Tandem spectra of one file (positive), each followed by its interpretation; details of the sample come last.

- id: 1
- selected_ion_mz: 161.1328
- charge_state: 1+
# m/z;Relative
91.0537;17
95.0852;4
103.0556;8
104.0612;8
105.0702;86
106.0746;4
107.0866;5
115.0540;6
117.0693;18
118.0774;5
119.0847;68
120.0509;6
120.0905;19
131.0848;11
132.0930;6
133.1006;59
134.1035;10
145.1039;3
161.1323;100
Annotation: Composition C12H17+; not identified further. Confidence 1.00. tR 233 s.

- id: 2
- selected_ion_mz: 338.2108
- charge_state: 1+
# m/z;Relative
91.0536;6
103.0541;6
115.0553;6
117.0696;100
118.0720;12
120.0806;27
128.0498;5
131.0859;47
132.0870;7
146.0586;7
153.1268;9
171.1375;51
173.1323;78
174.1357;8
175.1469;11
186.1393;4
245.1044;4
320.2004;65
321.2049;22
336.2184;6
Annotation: Peaks explained: 320.2004 C22H26NO+, 173.1323 C13H17+, 171.1375 C10H19O2+, 117.0696 C9H9+. Likely formula C22H27NO2 ([M+H]+, ion C22H28NO2+). Class: Benzene and substituted derivatives. Confidence 0.89. tR 250 s.

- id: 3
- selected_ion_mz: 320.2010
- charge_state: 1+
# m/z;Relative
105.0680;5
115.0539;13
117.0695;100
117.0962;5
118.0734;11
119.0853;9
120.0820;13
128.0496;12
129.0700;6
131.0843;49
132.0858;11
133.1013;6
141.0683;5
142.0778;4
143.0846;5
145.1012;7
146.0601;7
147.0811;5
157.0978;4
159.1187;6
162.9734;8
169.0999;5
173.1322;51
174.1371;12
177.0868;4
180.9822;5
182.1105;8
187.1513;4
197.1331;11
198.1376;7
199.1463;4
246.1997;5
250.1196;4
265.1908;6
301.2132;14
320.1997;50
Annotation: Composition C22H26NO+; not identified further. Confidence 0.94. tR 249 s.

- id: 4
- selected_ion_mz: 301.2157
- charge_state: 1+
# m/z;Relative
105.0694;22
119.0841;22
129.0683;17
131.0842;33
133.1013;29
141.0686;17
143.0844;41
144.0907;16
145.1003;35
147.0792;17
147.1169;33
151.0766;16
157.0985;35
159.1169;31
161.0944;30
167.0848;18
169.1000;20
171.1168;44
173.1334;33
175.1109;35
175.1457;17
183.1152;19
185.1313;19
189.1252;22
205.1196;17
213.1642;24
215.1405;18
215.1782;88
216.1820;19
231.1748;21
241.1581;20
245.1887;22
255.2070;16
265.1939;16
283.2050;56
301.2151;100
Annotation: Composition C20H29O2+; not identified further. Confidence 1.00. tR 382 s.

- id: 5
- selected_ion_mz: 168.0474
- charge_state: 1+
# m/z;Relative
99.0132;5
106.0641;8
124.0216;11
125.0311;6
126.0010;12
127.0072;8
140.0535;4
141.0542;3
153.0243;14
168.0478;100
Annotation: Composition C8H10NOS+; not identified further. Confidence 1.00. tR 178 s.

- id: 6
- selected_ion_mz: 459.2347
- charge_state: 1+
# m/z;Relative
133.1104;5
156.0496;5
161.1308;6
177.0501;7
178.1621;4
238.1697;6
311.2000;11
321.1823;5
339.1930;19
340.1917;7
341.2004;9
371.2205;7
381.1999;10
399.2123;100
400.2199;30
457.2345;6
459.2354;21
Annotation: Assigned ions: 399.2123 C22H32NaO5+, 321.1823 C20H26NaO2+. Likely formula C24H36O7 ([M+Na]+, ion C24H36NaO7+). Confidence 0.95. tR 357 s.

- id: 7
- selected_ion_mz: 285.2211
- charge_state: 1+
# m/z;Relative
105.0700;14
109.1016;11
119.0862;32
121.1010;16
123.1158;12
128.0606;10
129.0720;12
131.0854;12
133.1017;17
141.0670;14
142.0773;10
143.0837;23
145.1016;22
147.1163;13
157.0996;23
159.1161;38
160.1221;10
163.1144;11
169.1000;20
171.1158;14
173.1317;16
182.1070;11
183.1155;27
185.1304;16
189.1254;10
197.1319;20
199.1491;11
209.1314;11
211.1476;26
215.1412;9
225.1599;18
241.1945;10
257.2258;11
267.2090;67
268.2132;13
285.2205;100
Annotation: Composition C20H29O+; not identified further. Confidence 1.00. tR 242 s.

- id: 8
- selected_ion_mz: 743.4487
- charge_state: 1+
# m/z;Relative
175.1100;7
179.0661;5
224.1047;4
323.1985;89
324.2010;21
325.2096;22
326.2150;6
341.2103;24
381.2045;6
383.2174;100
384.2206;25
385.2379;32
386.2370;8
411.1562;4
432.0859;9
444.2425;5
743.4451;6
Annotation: Composition C44H64NaO8+; not identified further. Confidence 0.96. tR 385 s.

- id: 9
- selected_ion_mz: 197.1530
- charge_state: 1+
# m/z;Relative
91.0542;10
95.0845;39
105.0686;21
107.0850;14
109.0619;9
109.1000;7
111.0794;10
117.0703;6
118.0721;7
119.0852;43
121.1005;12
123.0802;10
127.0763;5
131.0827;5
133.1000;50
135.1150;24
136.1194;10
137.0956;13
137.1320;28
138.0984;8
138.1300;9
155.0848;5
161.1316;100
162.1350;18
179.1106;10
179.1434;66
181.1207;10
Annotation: Composition C12H21O2+; not identified further. Confidence 1.00. tR 235 s.

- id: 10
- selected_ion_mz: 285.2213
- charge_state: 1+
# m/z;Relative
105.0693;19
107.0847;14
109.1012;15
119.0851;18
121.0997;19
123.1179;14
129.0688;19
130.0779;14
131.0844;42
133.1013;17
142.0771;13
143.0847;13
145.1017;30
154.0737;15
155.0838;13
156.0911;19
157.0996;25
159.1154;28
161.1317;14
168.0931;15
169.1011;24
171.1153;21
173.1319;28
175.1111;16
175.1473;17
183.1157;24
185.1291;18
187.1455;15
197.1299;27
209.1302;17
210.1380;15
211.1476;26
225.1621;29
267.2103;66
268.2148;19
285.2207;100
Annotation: Assigned ions: 267.2103 C20H27+, 225.1621 C17H21+, 145.1017 C11H13+, 131.0844 C10H11+. Composition C20H29O+; not identified further. Confidence 1.00. tR 206 s.

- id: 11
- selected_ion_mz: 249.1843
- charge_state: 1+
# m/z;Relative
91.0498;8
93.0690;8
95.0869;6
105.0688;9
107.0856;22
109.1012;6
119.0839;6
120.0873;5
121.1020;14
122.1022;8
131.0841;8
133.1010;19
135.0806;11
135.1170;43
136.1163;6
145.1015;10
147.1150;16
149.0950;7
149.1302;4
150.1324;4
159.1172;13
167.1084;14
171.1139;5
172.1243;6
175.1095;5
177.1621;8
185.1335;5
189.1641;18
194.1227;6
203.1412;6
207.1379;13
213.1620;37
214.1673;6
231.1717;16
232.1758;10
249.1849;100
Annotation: Composition C16H25O2+; not identified further. Class: Fatty Acyls. Confidence 1.00. tR 345 s.

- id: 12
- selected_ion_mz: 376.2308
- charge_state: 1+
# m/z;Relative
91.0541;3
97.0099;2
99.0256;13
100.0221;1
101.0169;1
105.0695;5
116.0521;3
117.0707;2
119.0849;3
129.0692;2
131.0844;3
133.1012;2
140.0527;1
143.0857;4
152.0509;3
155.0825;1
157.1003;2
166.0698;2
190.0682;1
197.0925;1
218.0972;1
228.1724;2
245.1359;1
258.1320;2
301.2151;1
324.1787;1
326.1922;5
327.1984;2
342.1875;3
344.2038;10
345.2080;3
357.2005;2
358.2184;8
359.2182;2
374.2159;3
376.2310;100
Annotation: Likely formula C22H33NO2S ([M+H]+, ion C22H34NO2S+). Confidence 0.77. tR 242 s.

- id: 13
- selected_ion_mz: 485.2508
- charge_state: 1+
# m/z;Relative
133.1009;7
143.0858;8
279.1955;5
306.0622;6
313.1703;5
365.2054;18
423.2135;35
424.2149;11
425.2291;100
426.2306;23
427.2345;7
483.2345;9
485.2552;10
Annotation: Likely formula C26H38O7 ([M+Na]+, ion C26H38NaO7+). Confidence 0.96. tR 323 s.
Structure candidates for C26H38O7 [M+Na]+, most likely first: C=C1C2CC(O)C3C4(C)CCC(OC(C)=O)C(C)(C)C4CC(OC(C)=O)C3(C2)C1OC(C)=O 13%; CC(=O)OCC=C(C)CCC1C(COC(C)=O)=CCC2C(C)(COC(C)=O)C(=O)CCC12C 4%; not listed 83%

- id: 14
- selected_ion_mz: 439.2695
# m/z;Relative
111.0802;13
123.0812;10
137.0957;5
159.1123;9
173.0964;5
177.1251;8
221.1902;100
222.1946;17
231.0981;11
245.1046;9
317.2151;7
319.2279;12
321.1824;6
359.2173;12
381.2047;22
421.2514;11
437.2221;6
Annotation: Unknown. tR 368 s.

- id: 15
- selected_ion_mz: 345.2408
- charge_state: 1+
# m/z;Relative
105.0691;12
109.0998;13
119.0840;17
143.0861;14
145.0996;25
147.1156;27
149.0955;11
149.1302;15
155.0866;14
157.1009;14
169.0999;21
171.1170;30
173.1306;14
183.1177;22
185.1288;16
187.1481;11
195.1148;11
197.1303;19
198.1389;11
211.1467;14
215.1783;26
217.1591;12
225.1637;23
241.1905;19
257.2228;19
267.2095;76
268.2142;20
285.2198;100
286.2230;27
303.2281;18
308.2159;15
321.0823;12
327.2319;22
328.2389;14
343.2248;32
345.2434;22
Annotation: Composition C22H33O3+; not identified further. Confidence 1.00. tR 252 s.

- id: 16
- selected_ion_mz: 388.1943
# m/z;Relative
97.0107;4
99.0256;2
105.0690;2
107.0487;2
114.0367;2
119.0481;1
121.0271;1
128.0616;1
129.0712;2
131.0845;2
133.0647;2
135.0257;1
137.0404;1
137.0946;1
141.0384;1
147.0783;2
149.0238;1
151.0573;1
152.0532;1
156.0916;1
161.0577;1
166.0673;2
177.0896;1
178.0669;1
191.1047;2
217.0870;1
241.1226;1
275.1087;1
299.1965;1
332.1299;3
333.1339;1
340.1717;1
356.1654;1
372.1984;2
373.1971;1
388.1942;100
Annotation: No confident match or formula. tR 189 s.

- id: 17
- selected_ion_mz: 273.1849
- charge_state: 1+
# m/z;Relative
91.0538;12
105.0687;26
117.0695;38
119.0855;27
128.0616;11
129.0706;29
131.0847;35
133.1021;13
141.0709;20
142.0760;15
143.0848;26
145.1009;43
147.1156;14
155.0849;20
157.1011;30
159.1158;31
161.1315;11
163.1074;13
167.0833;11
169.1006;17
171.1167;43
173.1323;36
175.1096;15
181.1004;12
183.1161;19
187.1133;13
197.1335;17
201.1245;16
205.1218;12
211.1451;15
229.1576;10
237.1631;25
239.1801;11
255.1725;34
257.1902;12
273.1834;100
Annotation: Composition C18H25O2+; not identified further. Confidence 1.00. tR 262 s.

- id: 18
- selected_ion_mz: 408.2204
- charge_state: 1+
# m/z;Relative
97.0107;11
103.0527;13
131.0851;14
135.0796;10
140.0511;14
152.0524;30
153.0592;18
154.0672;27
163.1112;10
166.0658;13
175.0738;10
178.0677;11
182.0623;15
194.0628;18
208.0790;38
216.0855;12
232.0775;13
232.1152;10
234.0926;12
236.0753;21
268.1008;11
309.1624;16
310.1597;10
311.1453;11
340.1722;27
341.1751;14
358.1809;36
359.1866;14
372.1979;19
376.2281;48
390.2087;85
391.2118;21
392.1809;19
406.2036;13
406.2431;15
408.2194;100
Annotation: Fragment formulas: 390.2087 C22H32NO3S+, 358.1809 C21H28NO2S+, 340.1722 C21H26NOS+, 236.0753 C12H14NO2S+, 208.0790 C11H14NOS+, 152.0524 C8H10NS+. Composition C22H34NO4S+; not identified further. Confidence 0.91. tR 202 s.

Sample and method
Sample origin: Cyanobacteria
MS platform: maXis
Title: Cyanobacteria Plate 32 33 34
Tags: cyanobacterial extracts
